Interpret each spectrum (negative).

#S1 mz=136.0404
136.0404	100	precursor
118.0299	45	C7H4NO-
93.0345	21	C6H5O-
91.0189	4
92.0505	1
108.0219	1
Best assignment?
Likely formula C7H7NO2 ([M-H]-, ion C7H6NO2-). (p = 0.97). Energy setting: 27.5.
Possible structures for C7H7NO2 [M-H]- (probability): 0.15 salicylamide, NC(=O)c1ccccc1O; 0.12 4-Hydroxybenzamide, NC(=O)c1ccc(O)cc1; 0.06 2-(hydroxyiminomethyl)cyclohexa-2,4-dien-1-one, O=C1CC=CC=C1C=NO; 0.67 none of these

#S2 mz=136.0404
136.0404	100	precursor
118.0299	49	C7H4NO-
93.0345	20	C6H5O-
91.0188	5
108.0216	2
Best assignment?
Likely formula C7H7NO2 ([M-H]-, ion C7H6NO2-). (p = 0.97). Energy setting: 27.5.
Possible structures for C7H7NO2 [M-H]- (probability): 0.15 salicylamide, NC(=O)c1ccccc1O; 0.12 4-Hydroxybenzamide, NC(=O)c1ccc(O)cc1; 0.06 2-(hydroxyiminomethyl)cyclohexa-2,4-dien-1-one, O=C1CC=CC=C1C=NO; 0.67 none of these

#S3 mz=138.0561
138.0561	100	precursor
123.0326	65	C6H5NO2-•
94.0378	4
94.0299	2
95.0503	1
Identity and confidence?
Likely formula C7H9NO2 ([M-H]-, ion C7H8NO2-). (p = 0.99). Energy setting: 27.5.
Possible structures for C7H9NO2 [M-H]- (probability): 0.15 CCC1=C(C)C(=O)NC1=O; 0.06 3,5-dimethyl-3H-pyridine-2,6-dione, CC1=CC(C)C(=O)NC1=O; 0.04 3,3-dimethylpyridine-2,6-dione, CC1(C)C=CC(=O)NC1=O; 0.04 3,3-dimethyl-4-methylidenepyrrolidine-2,5-dione, C=C1C(=O)NC(=O)C1(C)C; 0.71 none of these

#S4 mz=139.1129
139.1129	100	precursor
97.0659	24	C6H9O-
85.0659	18	C5H9O-
123.0815	12	C8H11O-
69.0345	8	C4H5O-
95.0501	6	C6H7O-
83.0502	3	C5H7O-
137.0973	3
111.0086	2
111.0815	2	C7H11O-
124.0164	2
57.0348	1	C3H5O-
75.9312	1
Best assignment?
Likely formula C9H16O ([M-H]-, ion C9H15O-). (p = 0.86). Energy setting: 27.5.
Possible structures for C9H16O [M-H]- (probability): 0.09 7-methyloct-6-en-4-one, CCCC(=O)CC=C(C)C; 0.04 4-Isopropylcyclohexanone, CC(C)C1CCC(=O)CC1; 0.87 none of these

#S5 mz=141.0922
141.0922	100	precursor
59.0138	26	C2H3O2-
112.9882	16
98.0373	9
97.0659	5	C6H9O-
113.0971	1	C7H13O-
123.0084	1
69.0345	1	C4H5O-
99.0816	1	C6H11O-
111.0086	1
115.0761	1
85.0295	1
95.0140	1
83.0142	1
101.9688	1
Best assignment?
Likely formula C8H14O2 ([M-H]-, ion C8H13O2-). (p = 0.92). Energy setting: 27.5.

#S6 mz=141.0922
141.0922	100	precursor
59.0138	24	C2H3O2-
112.9882	1
111.0086	1
98.0139	1
131.0030	1
What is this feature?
Likely formula C8H14O2 ([M-H]-, ion C8H13O2-). (p = 0.99). Energy setting: 27.5.

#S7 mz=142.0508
100.0404	100	C4H6NO2-
98.0611	14	C5H8NO-
142.0509	12	precursor
58.0298	9	C2H4NO-
Best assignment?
Likely formula C6H9NO3 ([M-H]-, ion C6H8NO3-). Likely class: Carboxylic acids and derivatives. (p = 0.99). Energy setting: 27.5.
Possible structures for C6H9NO3 [M-H]- (probability): 0.18 1-acetylazetidine-2-carboxylic acid, CC(=O)N1CCC1C(=O)O; 0.06 1-acetamidocyclopropane-1-carboxylic acid, CC(=O)NC1(C(=O)O)CC1; 0.04 2-acetamidobut-2-enoic acid, CC=C(NC(C)=O)C(=O)O; 0.72 none of these

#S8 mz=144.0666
144.0666	100	precursor
100.0768	31	C5H10NO-
116.0716	8	C5H10NO2-
102.0559	4	C4H8NO2-
82.0297	1	C4H4NO-
58.0297	1
126.0557	1
98.0609	1
100.0488	1
86.0328	1
114.0555	1
Identity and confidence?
Likely formula C6H11NO3 ([M-H]-, ion C6H10NO3-). (p = 0.95). Energy setting: 27.5.
Possible structures for C6H11NO3 [M-H]- (probability): 0.15 4-acetamidobutanoate, CC(=O)NCCCC(=O)O; 0.85 none of these

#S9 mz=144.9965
101.0066	100	C4H5OS-
144.9965	26	precursor
129.9729	10	C4H2O3S-•
89.0066	8	C3H5OS-
73.0116	8	C3H5S-
101.0608	6
117.0016	4
58.9961	3
Which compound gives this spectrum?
Likely formula C5H6O3S ([M-H]-, ion C5H5O3S-). (p = 0.98). Energy setting: 27.5.
Possible structures for C5H6O3S [M-H]- (probability): 0.30 3-hydroxy-4-methylsulfanyl-2H-furan-5-one, CSC1=C(O)COC1=O; 0.11 3,4-dihydroxy-2-methyl-2H-thiophen-5-one, CC1SC(=O)C(O)=C1O; 0.08 3-methylsulfanyloxolane-2,5-dione, CSC1CC(=O)OC1=O; 0.06 CSC1=C(O)C(=O)OC1 (in silico); 0.03 CC1OC(=O)C(O)=C1S (in silico); 0.42 none of these

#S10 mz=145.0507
145.0507	100	precursor
57.0345	45	C3H5O-
127.0402	45	C6H7O3-
101.0609	36	C5H9O2-
83.0503	28	C5H7O-
99.0453	19	C5H7O2-
71.0502	18
71.0138	17
59.0138	10	C2H3O2-
85.0294	10	C4H5O2-
73.0294	9
81.0345	4
109.0295	3
101.0242	2	C4H5O3-
83.0138	2
143.0351	2
72.0215	1
99.0815	1
What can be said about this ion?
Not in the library, but it fragments like 3-Hydroxyglutaric acid (O=C(O)CC(O)CC(=O)O) offset by -1.9793 = +CH2 -O. Formula C6H10O4, [M-H]-. Treat the relationship as a lead only. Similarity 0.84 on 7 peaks. Energy setting: 27.5.

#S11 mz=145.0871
99.0816	100	C6H11O-
145.0871	65	precursor
127.0766	3
143.0715	2
What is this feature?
The ion is C7H13O3-. (p = 1.00). Energy setting: 27.5.

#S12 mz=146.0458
102.0561	100	C4H8NO2-
128.0353	49	C5H6NO3-
146.0459	32	precursor
74.0247	2
Annotation?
C5H9NO4, seen as [M-H]-; assigned to glutamic acid, NC(CCC(=O)O)C(=O)O. Likely class: Carboxylic acids and derivatives. (p = 0.95). Energy setting: 27.5.
Possible structures for C5H9NO4 [M-H]- (probability): 0.95 glutamic acid, NC(CCC(=O)O)C(=O)O; 0.05 none of these

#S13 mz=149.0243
121.0295	100	C7H5O2-
149.0244	50	precursor
89.0244	4
108.0217	4
Identity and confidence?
The ion is C8H5O3-. (p = 1.00). Energy setting: 27.5.

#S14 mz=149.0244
149.0244	100	precursor
121.0295	56	C7H5O2-
93.0345	15	C6H5O-
95.0502	14
77.0397	11	C6H5-
95.0138	10
123.0449	5
105.0344	4	C7H5O-
65.0032	2	C4HO-
89.0243	2
What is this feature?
Level 3: related to the [M-H]- ion of 6-Hydroxy-2H-chromen-2-one, O=c1ccc2cc(O)ccc2o1, with -C (-12.0000 Da). So [M-H]- of C8H6O3. The formula is firmer than the structure. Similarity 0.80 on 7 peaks. Energy setting: 27.5.

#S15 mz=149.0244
149.0244	100	precursor
121.0295	59	C7H5O2-
95.0502	15
93.0345	14	C6H5O-
77.0397	11	C6H5-
95.0138	10
123.0449	5
65.0033	3	C4HO-
105.0345	3	C7H5O-
134.0370	2
89.0242	2
What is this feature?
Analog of 6-Hydroxy-2H-chromen-2-one (O=c1ccc2cc(O)ccc2o1); mass difference -12.0000, -C. Formula C8H6O3, [M-H]-. The link is tentative. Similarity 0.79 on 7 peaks. Energy setting: 27.5.

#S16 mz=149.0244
149.0244	100	precursor
121.0295	60	C7H5O2-
134.0374	18
93.0345	16	C6H5O-
77.0396	14	C6H5-
95.0502	13
95.0138	10	C5H3O2-
123.0452	7
105.0348	4	C7H5O-
65.0032	3	C4HO-
Annotation?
The ion is C8H5O3-. (p = 1.00). Energy setting: 27.5.

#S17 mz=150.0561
150.0561	100	precursor
135.0327	15	C7H5NO2-•
122.0611	6	C7H8NO-
107.0376	4	C6H5NO-•
122.0248	3	C6H4NO2-
123.0325	2	C6H5NO2-•
110.0246	2	C5H4NO2-
122.0333	2
121.0292	1	C7H5O2-
82.0299	1	C4H4NO-
80.9652	1
94.0296	1
Identity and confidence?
Likely formula C8H9NO2 ([M-H]-, ion C8H8NO2-). (p = 0.96). Energy setting: 27.5.

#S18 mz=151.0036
123.0088	100
136.0165	45
151.0038	24	precursor
95.0138	24	C5H3O2-
67.0189	18	C4H3O-
79.0190	3
123.0449	2
Annotation?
Likely formula C7H4O4 ([M-H]-, ion C7H3O4-). (p = 0.97). Energy setting: 27.5.
Possible structures for C7H4O4 [M-H]- (probability): 0.06 2,3-dihydroxy-7-oxabicyclo[4.2.0]octa-1(6),2,4-trien-8-one, O=C1Oc2ccc(O)c(O)c21; 0.03 O=CC1=CC(=O)C(O)=CC1=O (in silico); 0.03 O=CC1=CC(=O)C=C(O)C1=O (in silico); 0.88 none of these

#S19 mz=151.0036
107.0138	100
95.0138	98	C5H3O2-
136.0166	88
151.0037	51	precursor
123.0087	38
85.0295	5
67.0189	4
79.0191	4
69.0346	3
123.0447	3
141.0194	2
Annotation?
Likely formula C7H4O4 ([M-H]-, ion C7H3O4-). (p = 0.92). Energy setting: 27.5.
Possible structures for C7H4O4 [M-H]- (probability): 0.06 2,5-dihydroxy-7-oxabicyclo[4.2.0]octa-1,3,5-trien-8-one, O=C1Oc2c(O)ccc(O)c21; 0.04 2,3-dihydroxy-7-oxabicyclo[4.2.0]octa-1(6),2,4-trien-8-one, O=C1Oc2ccc(O)c(O)c21; 0.90 none of these

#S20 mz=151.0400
123.0451	100	C7H7O2-
151.0401	86	precursor
136.0166	48	C7H4O3-•
122.0373	18	C7H6O2-•
108.0216	7
105.0345	6	C7H5O-
81.0345	5	C5H5O-
95.0502	5	C6H7O-
71.0139	4
109.0292	4	C6H5O2-
101.0245	4
59.0138	4
93.0346	4	C6H5O-
121.0294	3	C7H5O2-
107.0502	3
133.0295	3	C8H5O2-
108.0455	3
89.0245	2
What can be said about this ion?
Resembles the [M-H]- spectrum of 3-methylcatechol (Cc1cccc(O)c1O, m/z 123.0452); the precursor differs by +CO. Ion C8H7O3-, neutral C8H8O3. The link is tentative. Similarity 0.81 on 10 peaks. Energy setting: 27.5.

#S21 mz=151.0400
123.0452	100	C7H7O2-
151.0401	66	precursor
136.0166	41	C7H4O3-•
122.0373	12	C7H6O2-•
108.0217	10
105.0346	8	C7H5O-
95.0501	7	C6H7O-
81.0347	5	C5H5O-
133.0299	4	C8H5O2-
121.0295	4	C7H5O2-
107.0503	3
109.0296	3	C6H5O2-
79.0553	3
123.0091	3
108.0458	2
93.0344	2	C6H5O-
What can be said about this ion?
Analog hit: 3-methylcatechol | Cc1cccc(O)c1O | [M-H]- | delta +27.9949 | +CO. Ion C8H7O3-, neutral C8H8O3. The link is tentative. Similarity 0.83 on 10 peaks. Energy setting: 27.5.

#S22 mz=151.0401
123.0452	100	C7H7O2-
151.0402	43	precursor
136.0167	16	C7H4O3-•
122.0374	13	C7H6O2-•
105.0347	9	C7H5O-
95.0502	8	C6H7O-
108.0218	8
81.0345	6	C5H5O-
133.0298	5	C8H5O2-
107.0504	4
121.0296	4
109.0293	3
93.0345	2
Best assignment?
The ion is C8H7O3-. (p = 1.00). Energy setting: 27.5.

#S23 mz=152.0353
108.0455	100	C6H6NO-
80.0506	22	C5H6N-
137.0201	5
94.0298	5	C5H4NO-
152.0345	5	precursor
122.0248	3
Which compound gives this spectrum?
Likely formula C7H7NO3 ([M-H]-, ion C7H6NO3-). (p = 0.99). Energy setting: 27.5.

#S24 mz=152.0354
108.0456	100	C6H6NO-
80.0506	19	C5H6N-
152.0355	5	precursor
94.0298	4	C5H4NO-
Which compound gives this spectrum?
Likely formula C7H7NO3 ([M-H]-, ion C7H6NO3-). (p = 0.99). Energy setting: 27.5.

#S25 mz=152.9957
152.9958	100	precursor
78.9590	47	O3P-
109.0294	7
96.9696	5	H2O4P-
150.9803	2
Identity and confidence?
The ion is C3H6O5P-. (p = 1.00). Energy setting: 27.5.

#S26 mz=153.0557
123.0452	100	C7H7O2-
109.0295	49	C6H5O2-
153.0557	22	precursor
Which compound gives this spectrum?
The ion is C8H9O3-. (p = 1.00). Energy setting: 27.5.

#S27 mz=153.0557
123.0451	100	C7H7O2-
109.0294	50	C6H5O2-
153.0556	21	precursor
Best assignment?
The ion is C8H9O3-. Likely class: Phenols. (p = 1.00). Energy setting: 27.5.

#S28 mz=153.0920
138.0687	100	C8H10O2-•
122.0373	76
151.0765	65
109.0295	44	C6H5O2-
137.0609	44	C8H9O2-
139.0764	22	C8H11O2-
153.0923	21	precursor
109.0659	16	C7H9O-
97.0294	15	C5H5O2-
136.0528	11
125.0607	11	C7H9O2-
113.0609	7	C6H9O2-
123.0815	6	C8H11O-
123.0455	5	C7H7O2-
105.0705	5	C8H9-
108.0579	5
135.0812	2
137.9950	2
Best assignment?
Likely formula C9H14O2 ([M-H]-, ion C9H13O2-). Likely class: Organooxygen compounds. (p = 0.99). Energy setting: 27.5.
Possible structures for C9H14O2 [M-H]- (probability): 0.17 CC1=C(O)C(=O)CC(C)(C)C1; 0.10 2-hydroxy-3,4,4-trimethylcyclohex-2-en-1-one, CC1=C(O)C(=O)CCC1(C)C; 0.04 CC1=C(O)C(=O)C(C)(C)C1C (in silico); 0.69 none of these

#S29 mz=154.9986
111.0088	100	C5H3O3-
83.0138	70	C4H3O2-
111.0450	10
127.0401	10
67.0189	10	C4H3O-
154.9987	5	precursor
93.0346	4
81.0345	2
Which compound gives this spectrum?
Likely formula C6H4O5 ([M-H]-, ion C6H3O5-). (p = 0.96). Energy setting: 27.5.
Possible structures for C6H4O5 [M-H]- (probability): 0.36 2,5-Furandicarboxylic acid, O=C(O)c1ccc(C(=O)O)o1; 0.21 2-hydroxy-6-oxopyran-4-carboxylic acid, O=C(O)c1cc(O)oc(=O)c1; 0.07 2,6-dioxo-3H-pyran-3-carboxylic acid, O=C1C=CC(C(=O)O)C(=O)O1; 0.07 2-(2,5-dioxofuran-3-yl)acetic acid, O=C(O)CC1=CC(=O)OC1=O; 0.29 none of these

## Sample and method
Organism listed for the study: Coptis chinensis
Acquired on: Q Exactive
Title: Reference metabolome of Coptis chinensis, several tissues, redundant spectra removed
